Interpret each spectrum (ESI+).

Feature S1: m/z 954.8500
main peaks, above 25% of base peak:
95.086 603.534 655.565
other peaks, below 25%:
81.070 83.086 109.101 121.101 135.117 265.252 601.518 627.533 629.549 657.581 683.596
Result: Level 3: TG 58:5 | C61H108O6 | [M+NH4]+. Sum composition; the individual chains are not resolved. RT = 17.6 min Energy setting: 25.
Assigned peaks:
81.070: C6H9+
83.086: C6H11+
95.086: C7H11+
109.101: C8H13+
121.101: C9H13+
135.117: C10H15+
265.252: C18H33O+
601.518: C39H69O4+
603.534: C39H71O4+
627.533: C41H71O4+
629.549: C41H73O4+
655.565: C43H75O4+
657.581: C43H77O4+
683.596: C45H79O4+

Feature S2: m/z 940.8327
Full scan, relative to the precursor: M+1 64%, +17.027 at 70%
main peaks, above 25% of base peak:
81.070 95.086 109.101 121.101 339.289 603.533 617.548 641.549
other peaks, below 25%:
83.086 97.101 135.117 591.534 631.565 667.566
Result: Lipid: TG 57:5 (C60H106O6, [M+NH4]+). RT = 17.6 min Energy setting: 25.
Assigned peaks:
81.070: C6H9+
83.086: C6H11+
95.086: C7H11+
97.101: C7H13+
109.101: C8H13+
121.101: C9H13+
135.117: C10H15+
339.289: C21H39O3+
591.534: C38H71O4+
603.533: C39H71O4+
631.565: C41H75O4+
641.549: C42H73O4+
667.566: C44H75O4+

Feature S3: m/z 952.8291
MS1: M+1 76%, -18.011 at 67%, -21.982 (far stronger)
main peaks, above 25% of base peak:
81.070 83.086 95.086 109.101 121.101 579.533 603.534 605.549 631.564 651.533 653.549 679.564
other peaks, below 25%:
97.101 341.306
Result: Best ion formula, uncertain: C61H110NO6+. RT = 17.6 min Energy setting: 25.
Assigned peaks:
81.070: C6H9+
83.086: C6H11+
95.086: C7H11+
97.101: C7H13+
109.101: C8H13+
121.101: C9H13+
341.306: C21H41O3+
579.533: C37H71O4+
603.534: C39H71O4+
605.549: C39H73O4+
631.564: C41H75O4+
651.533: C43H71O4+
653.549: C43H73O4+
679.564: C45H75O4+

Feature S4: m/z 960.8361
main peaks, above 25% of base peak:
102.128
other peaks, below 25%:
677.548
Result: Composition C63H110NO5+; not identified further. This ion alone may not settle the call. Confidence 0.96. RT = 17.6 min Energy setting: 25.
Assigned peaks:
102.128: C6H16N+

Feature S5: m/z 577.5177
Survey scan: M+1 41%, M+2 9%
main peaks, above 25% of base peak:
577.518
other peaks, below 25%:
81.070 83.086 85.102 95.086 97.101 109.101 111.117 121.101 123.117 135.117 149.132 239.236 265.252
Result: Composition C37H69O4+; not identified further. Confidence 1.00. RT = 17.6 min Energy setting: 25.
Assigned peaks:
81.070: C6H9+
83.086: C6H11+
85.102: C6H13+
95.086: C7H11+
97.101: C7H13+
109.101: C8H13+
111.117: C8H15+
121.101: C9H13+
123.117: C9H15+
135.117: C10H15+
149.132: C11H17+
239.236: C16H31O+
265.252: C18H33O+
577.518: precursor

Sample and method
Source: Homo sapiens
Mass spectrometer: ABI Sciex 6600 TripleTOF
Strain: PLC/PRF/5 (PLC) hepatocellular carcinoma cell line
Genotype: wild type
Material: Cultured cells
Sample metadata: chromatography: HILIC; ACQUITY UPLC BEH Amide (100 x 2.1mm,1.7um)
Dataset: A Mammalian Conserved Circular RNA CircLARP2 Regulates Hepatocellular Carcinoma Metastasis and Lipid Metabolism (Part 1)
